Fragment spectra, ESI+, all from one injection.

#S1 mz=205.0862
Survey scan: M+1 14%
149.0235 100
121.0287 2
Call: Composition C12H13O3+; not identified further. Possibly formed in the source. Estimated probability 0.97. RT 7.3 min. CE 30.

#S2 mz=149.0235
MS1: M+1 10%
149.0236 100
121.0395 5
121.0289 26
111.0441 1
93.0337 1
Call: Composition C8H5O3+; not identified further. Estimated probability 1.00. RT 7.3 min. CE 30.

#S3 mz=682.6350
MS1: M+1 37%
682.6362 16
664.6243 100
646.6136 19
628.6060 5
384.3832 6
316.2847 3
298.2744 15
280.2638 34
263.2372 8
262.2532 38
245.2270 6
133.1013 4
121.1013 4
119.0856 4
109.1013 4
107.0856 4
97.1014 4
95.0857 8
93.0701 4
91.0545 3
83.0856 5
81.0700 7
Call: Likely formula C42H83NO5 ([M+H]+, ion C42H84NO5+). Estimated probability 0.99. RT 7.3 min. CE 30.

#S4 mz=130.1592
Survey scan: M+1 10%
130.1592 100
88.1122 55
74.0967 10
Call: Composition C8H20N+; not identified further. Estimated probability 1.00. RT 7.3 min. CE 30.

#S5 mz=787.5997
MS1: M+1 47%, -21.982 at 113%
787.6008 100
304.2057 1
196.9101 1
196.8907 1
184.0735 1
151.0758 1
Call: Unknown. RT 7.3 min. CE 30.

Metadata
Sample origin: Arabidopsis thaliana
Instrument: Thermo Q Exactive HF hybrid Orbitrap
Run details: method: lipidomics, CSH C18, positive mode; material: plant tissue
Data set: Arabidopsis Nit1 knockout metabolomics
